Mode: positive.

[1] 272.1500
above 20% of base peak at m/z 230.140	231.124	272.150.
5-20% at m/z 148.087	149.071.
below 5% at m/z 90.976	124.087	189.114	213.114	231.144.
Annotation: Ion formula C14H18N5O+; adduct and structure open. This ion alone may not settle the call. Estimated probability 0.95. Retention time: 8.2 min.
Peak formulas, by exact mass: m/z 272.150 C14H18N5O+ precursor; m/z 231.124 C12H15N4O+ (C2H3N lost); m/z 230.140 C12H16N5+ (C2H2O lost); m/z 213.114 C12H13N4+ (C2H5NO lost); m/z 189.114 C10H13N4+ (C4H5NO lost); m/z 149.071 C8H9N2O+; m/z 148.087 C8H10N3+; m/z 124.087 C6H10N3+

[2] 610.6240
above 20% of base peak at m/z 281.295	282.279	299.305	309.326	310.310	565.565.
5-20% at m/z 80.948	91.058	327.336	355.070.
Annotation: Ion formula C38H80N3O2+; adduct and structure open. This ion alone may not settle the call. Estimated probability 0.95. Retention time: 7.4 min.
Peak formulas, by exact mass: m/z 565.565 C36H73N2O2+ (C2H7N lost); m/z 327.336 C20H43N2O+; m/z 310.310 C20H40NO+; m/z 309.326 C20H41N2+; m/z 299.305 C18H39N2O+; m/z 282.279 C18H36NO+; m/z 281.295 C18H37N2+

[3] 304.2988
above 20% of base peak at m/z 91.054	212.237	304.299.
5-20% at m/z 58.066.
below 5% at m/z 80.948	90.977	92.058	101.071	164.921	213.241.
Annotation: Benzododecinium, CCCCCCCCCCCC[N+](C)(C)Cc1ccccc1 or a close isomer (C21H38N, [M]+). Class: Benzene and substituted derivatives. Estimated probability 0.95. Retention time: 8.2 min.
Candidates for C21H38N [M]+, with the chance of each: Benzododecinium, CCCCCCCCCCCC[N+](C)(C)Cc1ccccc1 0.48; none of these 0.52
Peak formulas, by exact mass: m/z 304.299 C21H38N+ precursor; m/z 212.237 C14H30N+ (C7H8 lost); m/z 91.054 C7H7+; m/z 58.066 C3H8N+

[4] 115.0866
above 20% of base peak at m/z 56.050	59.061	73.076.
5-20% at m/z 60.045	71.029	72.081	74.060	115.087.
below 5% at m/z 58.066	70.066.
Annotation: C5H11N2O+; most likely C5H10N2O as [M+H]+. No structure assigned. Estimated probability 0.90. Retention time: 7.5 min.
Candidates for C5H10N2O [M+H]+, with the chance of each: N-(1-aminopropylidene)acetamide, CCC(N)=NC(C)=O 0.11; N-ethanimidoyl-N-methylacetamide, CC(=N)N(C)C(C)=O 0.05; none of these 0.84
Peak formulas, by exact mass: m/z 115.087 C5H11N2O+ precursor; m/z 74.060 C3H8NO+ (C2H3N lost); m/z 73.076 C3H9N2+ (C2H2O lost); m/z 72.081 C4H10N+ (HNCO lost); m/z 70.066 C4H8N+ (CH3NO lost); m/z 60.045 C2H6NO+ (C3H5N lost); m/z 59.061 C2H7N2+ (C3H4O lost); m/z 58.066 C3H8N+ (C2H3NO lost); m/z 56.050 C3H6N+ (C2H5NO lost)

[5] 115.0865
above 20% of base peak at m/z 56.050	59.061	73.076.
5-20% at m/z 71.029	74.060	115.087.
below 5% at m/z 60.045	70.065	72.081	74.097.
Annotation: C5H11N2O+; most likely C5H10N2O as [M+H]+. No structure assigned. Estimated probability 0.90. Retention time: 7.8 min.
Candidates for C5H10N2O [M+H]+, with the chance of each: N-(1-aminopropylidene)acetamide, CCC(N)=NC(C)=O 0.11; N-ethanimidoyl-N-methylacetamide, CC(=N)N(C)C(C)=O 0.05; none of these 0.84
Peak formulas, by exact mass: m/z 115.087 C5H11N2O+ precursor; m/z 74.060 C3H8NO+ (C2H3N lost); m/z 73.076 C3H9N2+ (C2H2O lost); m/z 70.065 C4H8N+ (CH3NO lost); m/z 60.045 C2H6NO+ (C3H5N lost); m/z 59.061 C2H7N2+ (C3H4O lost); m/z 56.050 C3H6N+ (C2H5NO lost)

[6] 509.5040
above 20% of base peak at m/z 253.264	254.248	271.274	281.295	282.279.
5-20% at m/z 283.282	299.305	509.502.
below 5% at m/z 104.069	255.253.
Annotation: C32H65N2O2+; most likely C32H64N2O2 as [M+H]+. No structure assigned. Class: Fatty Acyls. Estimated probability 0.93. Retention time: 7.3 min.
Candidates for C32H64N2O2 [M+H]+, with the chance of each: N-[2-(tetradecanoylamino)ethyl]hexadecanamide, CCCCCCCCCCCCCCCC(=O)NCCNC(=O)CCCCCCCCCCCCC 0.50; none of these 0.50
Peak formulas, by exact mass: m/z 509.502 C32H65N2O2+ precursor; m/z 299.305 C18H39N2O+; m/z 282.279 C18H36NO+; m/z 281.295 C18H37N2+; m/z 271.274 C16H35N2O+; m/z 254.248 C16H32NO+; m/z 253.264 C16H33N2+

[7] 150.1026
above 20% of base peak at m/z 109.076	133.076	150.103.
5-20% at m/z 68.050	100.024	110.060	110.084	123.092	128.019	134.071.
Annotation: Ion formula C8H12N3+; adduct and structure open. Estimated probability 0.99. Retention time: 7.6 min.
Peak formulas, by exact mass: m/z 150.103 C8H12N3+ precursor; m/z 134.071 C7H8N3+ (CH4 lost); m/z 133.076 C8H9N2+ (NH3 lost); m/z 123.092 C7H11N2+ (HCN lost); m/z 109.076 C6H9N2+ (C2H3N lost); m/z 68.050 C4H6N+ (C4H6N2 lost)

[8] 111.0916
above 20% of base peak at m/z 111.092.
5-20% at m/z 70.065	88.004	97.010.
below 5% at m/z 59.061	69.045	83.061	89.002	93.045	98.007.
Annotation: Ion formula C6H11N2+; adduct and structure open. Estimated probability 1.00. Retention time: 7.9 min.
Peak formulas, by exact mass: m/z 111.092 C6H11N2+ precursor; m/z 83.061 C4H7N2+ (C2H4 lost); m/z 70.065 C4H8N+ (C2H3N lost); m/z 69.045 C3H5N2+ (C3H6 lost)

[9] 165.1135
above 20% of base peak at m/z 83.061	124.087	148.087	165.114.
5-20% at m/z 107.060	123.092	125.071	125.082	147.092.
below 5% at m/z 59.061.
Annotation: Ion formula C8H13N4+; adduct and structure open. Estimated probability 1.00. Retention time: 8.2 min.
Peak formulas, by exact mass: m/z 165.114 C8H13N4+ precursor; m/z 148.087 C8H10N3+ (NH3 lost); m/z 125.082 C5H9N4+ (C3H4 lost); m/z 124.087 C6H10N3+ (C2H3N lost); m/z 123.092 C7H11N2+ (CH2N2 lost); m/z 107.060 C6H7N2+ (C2H6N2 lost); m/z 83.061 C4H7N2+ (C4H6N2 lost); m/z 59.061 C2H7N2+

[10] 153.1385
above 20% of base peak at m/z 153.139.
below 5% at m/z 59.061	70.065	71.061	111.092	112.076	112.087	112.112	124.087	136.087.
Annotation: Ion formula C9H17N2+; adduct and structure open. Estimated probability 0.96. Retention time: 8.2 min.
Peak formulas, by exact mass: m/z 153.139 C9H17N2+ precursor; m/z 112.112 C7H14N+ (C2H3N lost); m/z 111.092 C6H11N2+ (C3H6 lost); m/z 71.061 C3H7N2+ (C6H10 lost); m/z 70.065 C4H8N+ (C5H9N lost); m/z 59.061 C2H7N2+ (C7H10 lost)

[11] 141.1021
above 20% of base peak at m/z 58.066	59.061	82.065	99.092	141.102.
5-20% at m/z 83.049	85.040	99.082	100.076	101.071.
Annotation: Ion formula C7H13N2O+; adduct and structure open. Estimated probability 1.00. Retention time: 8.2 min.
Peak formulas, by exact mass: m/z 141.102 C7H13N2O+ precursor; m/z 101.071 C4H9N2O+ (C3H4 lost); m/z 100.076 C5H10NO+ (C2H3N lost); m/z 99.092 C5H11N2+ (C2H2O lost); m/z 85.040 C3H5N2O+ (C4H8 lost); m/z 83.049 C5H7O+ (C2H6N2 lost); m/z 82.065 C5H8N+ (C2H5NO lost); m/z 59.061 C2H7N2+ (C5H6O lost); m/z 58.066 C3H8N+ (C4H5NO lost)

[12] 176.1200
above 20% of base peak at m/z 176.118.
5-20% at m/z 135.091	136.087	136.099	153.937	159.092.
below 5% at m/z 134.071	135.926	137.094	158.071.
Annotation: Ion formula C10H14N3+; adduct and structure open. Estimated probability 0.90. Retention time: 7.6 min.
Peak formulas, by exact mass: m/z 176.118 C10H14N3+ precursor; m/z 159.092 C10H11N2+ (NH3 lost); m/z 137.094 C7H11N3+•; m/z 136.099 C8H12N2+•; m/z 136.087 C7H10N3+ (C3H4 lost); m/z 135.091 C8H11N2+ (C2H3N lost); m/z 134.071 C7H8N3+ (C3H6 lost)

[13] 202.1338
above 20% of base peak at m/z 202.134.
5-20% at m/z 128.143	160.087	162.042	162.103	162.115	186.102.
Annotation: Ion formula C12H16N3+; adduct and structure open. Estimated probability 0.96. Retention time: 7.8 min.
Peak formulas, by exact mass: m/z 202.134 C12H16N3+ precursor; m/z 186.102 C11H12N3+ (CH4 lost); m/z 162.115 C10H14N2+•; m/z 162.103 C9H12N3+ (C3H4 lost); m/z 160.087 C9H10N3+ (C3H6 lost)

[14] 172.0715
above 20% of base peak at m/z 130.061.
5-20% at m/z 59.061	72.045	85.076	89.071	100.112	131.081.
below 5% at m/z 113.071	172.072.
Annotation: C6H10N3O3+; most likely C6H9N3O3 as [M+H]+. No structure assigned. Estimated probability 0.98. Retention time: 7.4 min.
Candidates for C6H9N3O3 [M+H]+, with the chance of each: CC(=O)NC1CNC(=O)NC1=O (in silico) 0.09; N-(4-methyl-2,5-dioxoimidazolidin-4-yl)acetamide, CC(=O)NC1(C)NC(=O)NC1=O 0.08; N-[(2,5-dioxoimidazolidin-4-yl)methyl]acetamide, CC(=O)NCC1NC(=O)NC1=O 0.07; N-(3-methyl-2,5-dioxoimidazolidin-4-yl)acetamide, CC(=O)NC1C(=O)NC(=O)N1C 0.05; none of these 0.71
Peak formulas, by exact mass: m/z 172.072 C6H10N3O3+ precursor; m/z 130.061 C4H8N3O2+ (C2H2O lost); m/z 89.071 C3H9N2O+ (C3HNO2 lost); m/z 85.076 C4H9N2+ (C2HNO3 lost); m/z 72.045 C3H6NO+; m/z 59.061 C2H7N2+

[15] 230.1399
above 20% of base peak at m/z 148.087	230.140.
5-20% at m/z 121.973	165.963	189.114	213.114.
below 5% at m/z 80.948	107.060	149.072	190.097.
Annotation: Ion formula C12H16N5+; adduct and structure open. Estimated probability 0.94. Retention time: 8.2 min.
Peak formulas, by exact mass: m/z 230.140 C12H16N5+ precursor; m/z 213.114 C12H13N4+ (NH3 lost); m/z 189.114 C10H13N4+ (C2H3N lost); m/z 148.087 C8H10N3+ (C4H6N2 lost); m/z 107.060 C6H7N2+

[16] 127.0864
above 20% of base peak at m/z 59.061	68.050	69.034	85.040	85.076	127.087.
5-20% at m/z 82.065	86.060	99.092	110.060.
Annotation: C6H11N2O+; most likely C6H10N2O as [M+H]+. No structure assigned. Estimated probability 0.92. Retention time: 7.3 min.
Candidates for C6H10N2O [M+H]+, with the chance of each: 2,4-dimethyl-4,5-dihydro-1H-pyrimidin-6-one, CC1=NC(C)CC(=O)N1 0.45; 2-methyl-1,4,5,6-tetrahydro-1,3-diazepin-7-one, CC1=NCCCC(=O)N1 0.06; none of these 0.49
Peak formulas, by exact mass: m/z 127.087 C6H11N2O+ precursor; m/z 110.060 C6H8NO+ (NH3 lost); m/z 99.092 C5H11N2+ (CO lost); m/z 86.060 C4H8NO+ (C2H3N lost); m/z 85.076 C4H9N2+ (C2H2O lost); m/z 85.040 C3H5N2O+ (C3H6 lost); m/z 82.065 C5H8N+ (CH3NO lost); m/z 69.034 C4H5O+ (C2H6N2 lost); m/z 68.050 C4H6N+ (C2H5NO lost); m/z 59.061 C2H7N2+ (C4H4O lost)

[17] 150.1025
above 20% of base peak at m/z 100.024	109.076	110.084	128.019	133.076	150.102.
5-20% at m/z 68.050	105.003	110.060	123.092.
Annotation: Ion formula C8H12N3+; adduct and structure open. Estimated probability 0.99. Retention time: 7.3 min.
Peak formulas, by exact mass: m/z 150.102 C8H12N3+ precursor; m/z 133.076 C8H9N2+ (NH3 lost); m/z 123.092 C7H11N2+ (HCN lost); m/z 109.076 C6H9N2+ (C2H3N lost); m/z 68.050 C4H6N+ (C4H6N2 lost)

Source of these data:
Source given for the study: environmental samples
Instrument: Q Exactive
Preparation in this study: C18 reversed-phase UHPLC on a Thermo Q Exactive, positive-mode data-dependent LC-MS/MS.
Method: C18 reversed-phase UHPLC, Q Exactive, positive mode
Study: EMP 500 Metabolomics
Repository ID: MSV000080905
